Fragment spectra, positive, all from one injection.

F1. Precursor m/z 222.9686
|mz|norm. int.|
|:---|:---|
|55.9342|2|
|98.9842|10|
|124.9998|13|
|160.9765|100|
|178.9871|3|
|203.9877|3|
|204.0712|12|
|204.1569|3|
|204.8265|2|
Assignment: Ion formula C4H10Cl2O4P+; adduct and structure open. Possibly formed in the source. Estimated probability 0.95. Retention 1044 s.

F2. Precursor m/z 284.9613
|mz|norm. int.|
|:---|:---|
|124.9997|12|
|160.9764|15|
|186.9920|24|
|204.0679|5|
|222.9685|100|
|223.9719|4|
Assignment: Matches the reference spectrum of Tris(2-chloroethyl) phosphate. Formula C6H12Cl3O4P, ion [M+H]+, structure O=P(OCCCl)(OCCCl)OCCCl. Retention 1048 s.

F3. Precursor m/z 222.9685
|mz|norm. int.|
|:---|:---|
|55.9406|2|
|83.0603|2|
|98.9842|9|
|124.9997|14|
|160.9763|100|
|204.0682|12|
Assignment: Ion formula C4H10Cl2O4P+; adduct and structure open. Possibly formed in the source. Estimated probability 0.95. Retention 1049 s.

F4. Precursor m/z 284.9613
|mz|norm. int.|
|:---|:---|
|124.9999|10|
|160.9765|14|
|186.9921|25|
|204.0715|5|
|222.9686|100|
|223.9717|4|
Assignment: Neutral formula C6H12Cl3O4P ([M+H]+); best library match Tris(2-chloroethyl) phosphate, SMILES O=P(OCCCl)(OCCCl)OCCCl. Retention 1051 s.

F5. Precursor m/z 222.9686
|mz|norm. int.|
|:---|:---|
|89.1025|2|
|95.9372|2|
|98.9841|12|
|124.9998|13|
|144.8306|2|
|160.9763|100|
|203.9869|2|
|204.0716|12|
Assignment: Ion formula C4H10Cl2O4P+; adduct and structure open. Possibly formed in the source. Estimated probability 0.95. Retention 1052 s.

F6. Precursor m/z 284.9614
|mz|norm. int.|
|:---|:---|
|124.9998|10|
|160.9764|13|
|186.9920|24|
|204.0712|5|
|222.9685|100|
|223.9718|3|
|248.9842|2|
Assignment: Neutral formula C6H12Cl3O4P ([M+H]+); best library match Tris(2-chloroethyl) phosphate, SMILES O=P(OCCCl)(OCCCl)OCCCl. No standard was run, so an isomer is possible. Retention 1056 s.
Annotated peaks: m/z 248.9842 C6H12Cl2O4P+ (HCl lost)

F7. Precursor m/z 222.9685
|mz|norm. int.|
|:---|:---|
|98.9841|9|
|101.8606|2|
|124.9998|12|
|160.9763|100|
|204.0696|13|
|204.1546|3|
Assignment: Ion formula C4H10Cl2O4P+; adduct and structure open. Possibly formed in the source. Estimated probability 0.95. Retention 1058 s.

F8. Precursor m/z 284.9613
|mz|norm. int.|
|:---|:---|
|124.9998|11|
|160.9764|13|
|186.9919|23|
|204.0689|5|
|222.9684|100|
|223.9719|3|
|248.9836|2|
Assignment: Neutral formula C6H12Cl3O4P ([M+H]+); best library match Tris(2-chloroethyl) phosphate, SMILES O=P(OCCCl)(OCCCl)OCCCl. Retention 1062 s.
Annotated peaks: m/z 248.9836 C6H12Cl2O4P+ (HCl lost)

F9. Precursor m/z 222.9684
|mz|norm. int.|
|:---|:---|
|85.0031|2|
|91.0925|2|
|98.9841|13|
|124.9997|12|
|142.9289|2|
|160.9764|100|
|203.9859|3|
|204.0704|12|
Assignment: Ion formula C4H10Cl2O4P+; adduct and structure open. Possibly formed in the source. Estimated probability 0.95. Retention 1063 s.

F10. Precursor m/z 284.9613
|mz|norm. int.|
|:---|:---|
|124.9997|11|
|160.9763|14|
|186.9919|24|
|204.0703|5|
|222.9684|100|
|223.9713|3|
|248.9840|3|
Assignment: [M+H]+, C6H12Cl3O4P, O=P(OCCCl)(OCCCl)OCCCl, Tris(2-chloroethyl) phosphate [level 2] No standard was run, so an isomer is possible. Retention 1067 s.
Annotated peaks: m/z 248.9840 C6H12Cl2O4P+ (HCl lost)

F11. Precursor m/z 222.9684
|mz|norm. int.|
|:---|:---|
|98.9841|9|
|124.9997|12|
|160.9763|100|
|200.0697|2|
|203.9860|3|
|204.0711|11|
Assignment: Ion formula C4H10Cl2O4P+; adduct and structure open. Possibly formed in the source. Estimated probability 0.95. Retention 1068 s.

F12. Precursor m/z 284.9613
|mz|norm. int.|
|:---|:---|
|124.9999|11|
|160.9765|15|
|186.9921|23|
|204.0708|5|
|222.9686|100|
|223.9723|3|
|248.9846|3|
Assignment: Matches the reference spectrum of Tris(2-chloroethyl) phosphate. Formula C6H12Cl3O4P, ion [M+H]+, structure O=P(OCCCl)(OCCCl)OCCCl. Retention 1074 s.
Annotated peaks: m/z 248.9846 C6H12Cl2O4P+ (HCl lost)

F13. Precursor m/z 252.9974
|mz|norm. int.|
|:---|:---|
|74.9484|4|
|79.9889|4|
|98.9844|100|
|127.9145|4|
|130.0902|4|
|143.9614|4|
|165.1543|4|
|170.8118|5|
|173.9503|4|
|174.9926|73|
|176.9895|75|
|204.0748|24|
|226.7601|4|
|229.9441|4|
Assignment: No annotation. Retention 1095 s.

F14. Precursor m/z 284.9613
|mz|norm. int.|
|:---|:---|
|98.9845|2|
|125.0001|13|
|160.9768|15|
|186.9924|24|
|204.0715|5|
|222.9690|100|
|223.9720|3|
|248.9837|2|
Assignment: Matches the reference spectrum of Tris(2-chloroethyl) phosphate. Formula C6H12Cl3O4P, ion [M+H]+, structure O=P(OCCCl)(OCCCl)OCCCl. Retention 1099 s.
Annotated peaks: m/z 248.9837 C6H12Cl2O4P+ (HCl lost)

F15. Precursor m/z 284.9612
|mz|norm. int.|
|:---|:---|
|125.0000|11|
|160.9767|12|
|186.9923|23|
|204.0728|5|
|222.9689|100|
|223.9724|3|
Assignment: C6H12Cl3O4P, seen as [M+H]+. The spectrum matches Tris(2-chloroethyl) phosphate, ClCCOP(=O)(OCCCl)OCCCl (MSI level 2). A positional isomer or stereoisomer could give the same spectrum. Retention 1105 s.

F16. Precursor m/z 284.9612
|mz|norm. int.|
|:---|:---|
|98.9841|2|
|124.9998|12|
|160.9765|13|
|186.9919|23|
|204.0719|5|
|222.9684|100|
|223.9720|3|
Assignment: [M+H]+, C6H12Cl3O4P, O=P(OCCCl)(OCCCl)OCCCl, Tris(2-chloroethyl) phosphate [level 2]. Retention 1108 s.

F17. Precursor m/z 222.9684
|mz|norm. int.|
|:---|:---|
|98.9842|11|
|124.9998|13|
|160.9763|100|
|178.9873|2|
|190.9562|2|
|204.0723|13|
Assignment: Ion formula C4H10Cl2O4P+; adduct and structure open. Possibly formed in the source. Estimated probability 0.95. Retention 1109 s.

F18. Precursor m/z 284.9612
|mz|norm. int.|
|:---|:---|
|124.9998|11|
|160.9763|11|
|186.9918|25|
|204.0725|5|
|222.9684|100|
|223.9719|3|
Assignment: Tris(2-chloroethyl) phosphate, C6H12Cl3O4P, [M+H]+, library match (level 2). SMILES O=P(OCCCl)(OCCCl)OCCCl. Retention 1113 s.

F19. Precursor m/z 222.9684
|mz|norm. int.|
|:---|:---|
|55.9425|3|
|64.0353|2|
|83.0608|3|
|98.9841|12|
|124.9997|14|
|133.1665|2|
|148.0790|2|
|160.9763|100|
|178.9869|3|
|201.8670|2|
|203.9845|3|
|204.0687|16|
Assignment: Ion formula C4H10Cl2O4P+; adduct and structure open. Possibly formed in the source. Estimated probability 0.95. Retention 1115 s.

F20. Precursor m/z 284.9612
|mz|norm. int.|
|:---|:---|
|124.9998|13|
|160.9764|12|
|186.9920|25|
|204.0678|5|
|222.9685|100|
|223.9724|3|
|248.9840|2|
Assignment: Level 2: Tris(2-chloroethyl) phosphate | C6H12Cl3O4P | [M+H]+ | O(CCCl)P(=O)(OCCCl)OCCCl. Retention 1119 s.
Annotated peaks: m/z 248.9840 C6H12Cl2O4P+ (HCl lost)

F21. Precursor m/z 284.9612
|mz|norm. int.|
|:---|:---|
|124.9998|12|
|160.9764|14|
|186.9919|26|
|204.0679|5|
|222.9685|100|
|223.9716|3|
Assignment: Neutral formula C6H12Cl3O4P ([M+H]+); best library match Tris(2-chloroethyl) phosphate, SMILES O=P(OCCCl)(OCCCl)OCCCl. Retention 1124 s.

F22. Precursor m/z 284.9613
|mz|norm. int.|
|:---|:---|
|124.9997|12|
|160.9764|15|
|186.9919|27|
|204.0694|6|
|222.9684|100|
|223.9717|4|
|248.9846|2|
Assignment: Putatively Tris(2-chloroethyl) phosphate (C6H12Cl3O4P, [M+H]+): C(CCl)OP(=O)(OCCCl)OCCCl. Retention 1137 s.
Annotated peaks: m/z 248.9846 C6H12Cl2O4P+ (HCl lost)

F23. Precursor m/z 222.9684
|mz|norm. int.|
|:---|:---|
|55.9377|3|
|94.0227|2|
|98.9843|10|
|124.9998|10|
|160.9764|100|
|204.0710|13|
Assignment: Ion formula C4H10Cl2O4P+; adduct and structure open. Possibly formed in the source. Estimated probability 0.95. Retention 1138 s.

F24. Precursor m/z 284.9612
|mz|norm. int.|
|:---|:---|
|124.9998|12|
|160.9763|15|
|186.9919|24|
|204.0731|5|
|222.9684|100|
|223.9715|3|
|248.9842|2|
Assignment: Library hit: Tris(2-chloroethyl) phosphate; C6H12Cl3O4P; [M+H]+; O=P(OCCCl)(OCCCl)OCCCl. Retention 1140 s.
Annotated peaks: m/z 248.9842 C6H12Cl2O4P+ (HCl lost)

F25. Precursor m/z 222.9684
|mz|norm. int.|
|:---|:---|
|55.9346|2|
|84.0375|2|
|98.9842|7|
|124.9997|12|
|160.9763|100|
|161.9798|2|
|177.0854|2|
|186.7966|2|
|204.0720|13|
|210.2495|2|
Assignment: Ion formula C4H10Cl2O4P+; adduct and structure open. Possibly formed in the source. Estimated probability 0.95. Retention 1141 s.

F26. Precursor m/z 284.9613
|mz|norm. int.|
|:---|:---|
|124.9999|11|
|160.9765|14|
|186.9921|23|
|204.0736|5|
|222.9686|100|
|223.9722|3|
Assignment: [M+H]+, C6H12Cl3O4P, O=P(OCCCl)(OCCCl)OCCCl, Tris(2-chloroethyl) phosphate [level 2] Isomers are not excluded. Retention 1147 s.

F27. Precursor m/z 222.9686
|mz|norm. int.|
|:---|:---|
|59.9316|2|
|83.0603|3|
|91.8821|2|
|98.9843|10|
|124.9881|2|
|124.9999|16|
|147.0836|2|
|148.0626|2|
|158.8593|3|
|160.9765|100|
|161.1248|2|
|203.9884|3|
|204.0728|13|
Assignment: Ion formula C4H10Cl2O4P+; adduct and structure open. Possibly formed in the source. Estimated probability 0.95. Retention 1148 s.

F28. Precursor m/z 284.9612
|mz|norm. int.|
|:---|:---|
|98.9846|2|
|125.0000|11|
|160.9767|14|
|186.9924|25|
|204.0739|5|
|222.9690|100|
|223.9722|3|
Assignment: [M+H]+, C6H12Cl3O4P, O=P(OCCCl)(OCCCl)OCCCl, Tris(2-chloroethyl) phosphate [level 2]. Retention 1152 s.

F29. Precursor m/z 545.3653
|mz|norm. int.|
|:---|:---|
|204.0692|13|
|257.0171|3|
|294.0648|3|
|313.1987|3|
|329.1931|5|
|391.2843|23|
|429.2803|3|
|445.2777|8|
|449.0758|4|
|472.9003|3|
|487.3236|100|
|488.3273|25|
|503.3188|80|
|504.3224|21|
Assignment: Not annotated. Retention 1156 s.

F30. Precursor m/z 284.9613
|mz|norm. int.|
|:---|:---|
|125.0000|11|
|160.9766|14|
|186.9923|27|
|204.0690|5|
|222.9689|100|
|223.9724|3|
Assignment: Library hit: Tris(2-chloroethyl) phosphate; C6H12Cl3O4P; [M+H]+; O=P(OCCCl)(OCCCl)OCCCl. Retention 1157 s.

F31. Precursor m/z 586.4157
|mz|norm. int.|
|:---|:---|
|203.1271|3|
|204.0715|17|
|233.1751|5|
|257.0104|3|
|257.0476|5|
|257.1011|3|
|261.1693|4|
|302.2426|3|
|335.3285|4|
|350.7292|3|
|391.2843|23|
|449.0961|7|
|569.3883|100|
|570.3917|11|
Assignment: No annotation. Retention 1163 s.

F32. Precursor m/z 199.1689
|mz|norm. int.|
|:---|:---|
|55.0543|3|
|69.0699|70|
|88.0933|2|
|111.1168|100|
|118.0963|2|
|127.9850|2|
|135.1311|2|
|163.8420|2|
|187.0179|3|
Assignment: Ion formula C12H23O2+; adduct and structure open. Estimated probability 1.00. Retention 1167 s.
Possible structures for C12H24O3 [M+H-H2O]+ (probability): CC(C)C(=O)OCC(C)(C)C(O)C(C)C 10% | something else 90%
Annotated peaks: m/z 111.1168 C8H15+ (C4H8O2 lost) | m/z 69.0699 C5H9+

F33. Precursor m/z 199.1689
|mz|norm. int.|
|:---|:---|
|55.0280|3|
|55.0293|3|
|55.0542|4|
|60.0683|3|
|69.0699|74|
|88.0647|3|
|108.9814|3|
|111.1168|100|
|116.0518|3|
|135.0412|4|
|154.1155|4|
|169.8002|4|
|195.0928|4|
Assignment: Ion formula C12H23O2+; adduct and structure open. Estimated probability 1.00. Retention 1177 s.
Possible structures for C12H24O3 [M+H-H2O]+ (probability): CC(C)C(=O)OCC(C)(C)C(O)C(C)C 10% | something else 90%
Annotated peaks: m/z 111.1168 C8H15+ (C4H8O2 lost) | m/z 69.0699 C5H9+

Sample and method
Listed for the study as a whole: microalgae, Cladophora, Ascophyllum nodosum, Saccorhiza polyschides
Mass spectrometer: LTQ Orbitrap
Run details: material: microalgal culture extract; extract: ethyl acetate; strain: CCAP 66-1A
Data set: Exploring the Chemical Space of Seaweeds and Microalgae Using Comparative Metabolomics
